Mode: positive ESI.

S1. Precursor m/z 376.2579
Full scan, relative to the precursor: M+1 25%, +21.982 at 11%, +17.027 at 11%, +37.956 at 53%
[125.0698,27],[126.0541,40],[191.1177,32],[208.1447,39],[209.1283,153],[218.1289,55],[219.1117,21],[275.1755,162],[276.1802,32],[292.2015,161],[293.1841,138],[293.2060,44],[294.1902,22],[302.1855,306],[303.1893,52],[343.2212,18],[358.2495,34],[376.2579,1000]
Likely formula C21H33N3O3 ([M+H]+, ion C21H34N3O3+). Likely class: Benzene and substituted derivatives. Estimated probability 0.92. RT = 1.3 min Energy setting: 15.
Peak formulas, by exact mass: 126.0541 = C6H8NO2+ | 191.1177 = C11H15N2O+ (C10H19NO2 lost) | 208.1447 = C11H18N3O+ (C10H16O2 lost) | 209.1283 = C11H17N2O2+ (C10H17NO lost) | 218.1289 = C12H16N3O+ (C9H18O2 lost) | 219.1117 = C12H15N2O2+ (C9H19NO lost) | 275.1755 = C16H23N2O2+ (C5H11NO lost) | 292.2015 = C16H26N3O2+ (C5H8O lost) | 302.1855 = C17H24N3O2+ (C4H10O lost) | 358.2495 = C21H32N3O2+ (H2O lost) | 376.2579 = C21H34N3O3+ precursor
Ranked candidates for C21H33N3O3 [M+H]+: 61% CC(C)(C)C(=O)Nc1cc(NC(=O)C(C)(C)C)cc(NC(=O)C(C)(C)C)c1 | 39% other

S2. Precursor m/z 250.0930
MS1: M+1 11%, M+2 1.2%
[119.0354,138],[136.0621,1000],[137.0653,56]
Formula only (level 4): C10H11N5O3, [M+H]+. RT = 1.9 min Energy setting: 15.
Peak formulas, by exact mass: 119.0354 = C5H3N4+ (C5H9NO3 lost) | 136.0621 = C5H6N5+ (C5H6O3 lost)

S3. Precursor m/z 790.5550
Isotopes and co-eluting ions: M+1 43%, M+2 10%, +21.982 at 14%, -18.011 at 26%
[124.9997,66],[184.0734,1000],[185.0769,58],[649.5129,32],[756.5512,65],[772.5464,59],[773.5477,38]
Likely formula C42H80NO10P ([M+H]+, ion C42H81NO10P+). Likely class: Glycerophospholipids. Estimated probability 0.91. RT = 2.2 min Energy setting: 15.
Peak formulas, by exact mass: 124.9997 = C2H6O4P+ | 184.0734 = C5H15NO4P+ | 772.5464 = C42H79NO9P+ (H2O lost)

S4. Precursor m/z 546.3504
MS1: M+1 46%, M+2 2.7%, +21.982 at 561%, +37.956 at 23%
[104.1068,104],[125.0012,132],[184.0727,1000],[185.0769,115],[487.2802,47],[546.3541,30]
Likely formula C28H52NO7P ([M+H]+, ion C28H53NO7P+). Estimated probability 0.96. RT = 3.1 min Energy setting: 15.
Peak formulas, by exact mass: 104.1068 = C5H14NO+ | 125.0012 = C2H6O4P+ | 184.0727 = C5H15NO4P+ | 487.2802 = C25H44O7P+ (C3H9N lost) | 546.3541 = C28H53NO7P+ precursor

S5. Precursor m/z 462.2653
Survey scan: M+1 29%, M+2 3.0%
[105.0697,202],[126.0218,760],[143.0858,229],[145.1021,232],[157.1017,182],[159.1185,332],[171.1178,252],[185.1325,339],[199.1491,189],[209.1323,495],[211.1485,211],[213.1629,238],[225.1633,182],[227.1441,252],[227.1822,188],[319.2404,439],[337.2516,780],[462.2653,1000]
Ion formula probably C26H40NO4S+. Estimated probability 0.64. RT = 3.2 min Energy setting: 15.
Peak formulas, by exact mass: 105.0697 = C8H9+ | 126.0218 = C2H8NO3S+ | 143.0858 = C11H11+ | 145.1021 = C11H13+ | 157.1017 = C12H13+ | 171.1178 = C13H15+ | 185.1325 = C14H17+ | 199.1491 = C15H19+ | 209.1323 = C16H17+ | 211.1485 = C16H19+ | 213.1629 = C16H21+ | 225.1633 = C17H21+ | 227.1441 = C16H19O+ | 227.1822 = C14H27S+ | 319.2404 = C24H31+ (C2H9NO4S lost) | 337.2516 = C24H33O+ (C2H7NO3S lost) | 462.2653 = C26H40NO4S+ precursor

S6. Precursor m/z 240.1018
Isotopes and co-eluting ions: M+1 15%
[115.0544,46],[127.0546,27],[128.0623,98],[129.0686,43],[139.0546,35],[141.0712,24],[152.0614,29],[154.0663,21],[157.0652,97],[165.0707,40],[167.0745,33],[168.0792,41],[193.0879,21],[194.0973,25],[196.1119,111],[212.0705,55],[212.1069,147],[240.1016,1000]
Ion formula probably C15H14NO2+. Estimated probability 0.60. RT = 4.9 min Energy setting: 15.
Peak formulas, by exact mass: 115.0544 = C9H7+ (C6H7NO2 lost) | 127.0546 = C10H7+ (C5H7NO2 lost) | 128.0623 = C10H8+• | 139.0546 = C11H7+ (C4H7NO2 lost) | 141.0712 = C11H9+ (C4H5NO2 lost) | 152.0614 = C12H8+• | 154.0663 = C11H8N+ (C4H6O2 lost) | 157.0652 = C11H9O+ (C4H5NO lost) | 165.0707 = C13H9+ (C2H5NO2 lost) | 193.0879 = C14H11N+• | 194.0973 = C14H12N+ (CH2O2 lost) | 196.1119 = C14H14N+ (CO2 lost) | 212.0705 = C13H10NO2+ (C2H4 lost) | 212.1069 = C14H14NO+ (CO lost) | 240.1016 = C15H14NO2+ precursor

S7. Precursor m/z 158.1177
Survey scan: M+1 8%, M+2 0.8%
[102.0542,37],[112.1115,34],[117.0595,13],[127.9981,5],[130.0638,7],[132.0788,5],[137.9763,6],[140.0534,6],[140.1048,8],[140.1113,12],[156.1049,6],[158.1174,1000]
Ion formula C8H16NO2+; adduct and structure open. Estimated probability 0.91. RT = 6.8 min Energy setting: 15.
Peak formulas, by exact mass: 102.0542 = C4H8NO2+ (C4H8 lost) | 112.1115 = C7H14N+ (CH2O2 lost) | 158.1174 = C8H16NO2+ precursor

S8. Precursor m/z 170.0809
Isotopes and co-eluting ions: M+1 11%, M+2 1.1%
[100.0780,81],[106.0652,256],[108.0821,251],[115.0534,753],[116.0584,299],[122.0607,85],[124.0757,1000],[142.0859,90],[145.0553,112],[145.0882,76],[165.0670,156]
Ion formula C8H12NO3+; adduct and structure open. Estimated probability 0.96. RT = 6.9 min Energy setting: 15.
Peak formulas, by exact mass: 106.0652 = C7H8N+ (CH2O2 + H2O lost) | 108.0821 = C7H10N+ (CH2O3 lost) | 122.0607 = C7H8NO+ (CH4O2 lost) | 124.0757 = C7H10NO+ (CH2O2 lost) | 142.0859 = C7H12NO2+ (CO lost)

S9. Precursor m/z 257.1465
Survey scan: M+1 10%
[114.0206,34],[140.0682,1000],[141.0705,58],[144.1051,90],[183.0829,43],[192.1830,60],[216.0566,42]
Ion formula C10H22N2NaO4+; adduct and structure open. Another ion of the same compound would help confirm this. Estimated probability 0.95. RT = 7.2 min Energy setting: 15.
Peak formulas, by exact mass: 140.0682 = C5H11NNaO2+ (C5H11NO2 lost)

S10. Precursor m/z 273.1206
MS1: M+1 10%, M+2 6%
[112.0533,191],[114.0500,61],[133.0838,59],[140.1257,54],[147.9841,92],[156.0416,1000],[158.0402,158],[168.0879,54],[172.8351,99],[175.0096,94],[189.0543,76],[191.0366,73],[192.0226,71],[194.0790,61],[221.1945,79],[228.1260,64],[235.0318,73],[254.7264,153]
Ion formula C10H22KN2O4+; adduct and structure open. Another ion of the same compound would help confirm this. Estimated probability 0.92. RT = 7.2 min Energy setting: 15.
Peak formulas, by exact mass: 112.0533 = C4H11KN+ (C6H11NO4 lost) | 156.0416 = C5H11KNO2+ (C5H11NO2 lost)

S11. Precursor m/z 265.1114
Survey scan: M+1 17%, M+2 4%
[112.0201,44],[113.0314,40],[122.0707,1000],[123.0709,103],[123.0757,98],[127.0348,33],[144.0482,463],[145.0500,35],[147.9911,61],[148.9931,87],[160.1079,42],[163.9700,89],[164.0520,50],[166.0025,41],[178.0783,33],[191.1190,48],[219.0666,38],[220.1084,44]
Ion formula C12H17N4OS+; adduct and structure open. Likely class: Diazines. Estimated probability 0.99. RT = 8.1 min Energy setting: 15.
Peak formulas, by exact mass: 122.0707 = C6H8N3+ (C6H9NOS lost) | 144.0482 = C6H10NOS+ (C6H7N3 lost) | 164.0520 = C9H10NS+ (C3H7N3O lost) | 191.1190 = C11H15N2O+ (CH2N2S lost)

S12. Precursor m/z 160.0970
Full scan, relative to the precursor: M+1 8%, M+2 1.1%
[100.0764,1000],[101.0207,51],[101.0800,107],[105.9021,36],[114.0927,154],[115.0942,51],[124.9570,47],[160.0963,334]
Likely formula C7H13NO3 ([M+H]+, ion C7H14NO3+). Estimated probability 0.97. RT = 9.2 min Energy setting: 15.
Peak formulas, by exact mass: 100.0764 = C5H10NO+ (C2H4O2 lost) | 114.0927 = C6H12NO+ (CH2O2 lost) | 160.0963 = C7H14NO3+ precursor

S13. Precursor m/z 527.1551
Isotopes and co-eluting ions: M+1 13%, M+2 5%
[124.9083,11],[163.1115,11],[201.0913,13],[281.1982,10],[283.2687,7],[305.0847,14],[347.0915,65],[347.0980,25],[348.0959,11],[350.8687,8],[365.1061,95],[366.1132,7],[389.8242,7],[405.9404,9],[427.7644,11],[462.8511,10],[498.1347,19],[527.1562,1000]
Ion formula C18H32NaO16+; adduct and structure open. Likely class: Organooxygen compounds. Estimated probability 0.99. RT = 12.4 min Energy setting: 15.
Peak formulas, by exact mass: 163.1115 = C11H15O+ | 201.0913 = C13H13O2+ | 281.1982 = C13H29O6+ | 305.0847 = C10H18NaO9+ | 347.0980 = C12H20NaO10+ (C6H12O6 lost) | 365.1061 = C12H22NaO11+ (C6H10O5 lost) | 527.1562 = C18H32NaO16+ precursor

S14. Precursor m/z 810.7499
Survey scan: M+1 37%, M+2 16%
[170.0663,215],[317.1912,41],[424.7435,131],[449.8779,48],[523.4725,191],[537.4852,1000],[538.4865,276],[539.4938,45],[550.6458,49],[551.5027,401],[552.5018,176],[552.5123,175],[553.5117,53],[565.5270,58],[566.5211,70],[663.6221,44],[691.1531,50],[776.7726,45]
Ion formula C50H100NO6+; adduct and structure open. Likely class: Glycerolipids. Estimated probability 0.97. RT = 16.1 min Energy setting: 15.
Peak formulas, by exact mass: 170.0663 = C4H12NO6+ | 523.4725 = C33H63O4+ | 537.4852 = C34H65O4+ | 551.5027 = C35H67O4+ | 552.5018 = C34H66NO4+

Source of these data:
Mass spectrometer: Waters SYNAPT G2-S
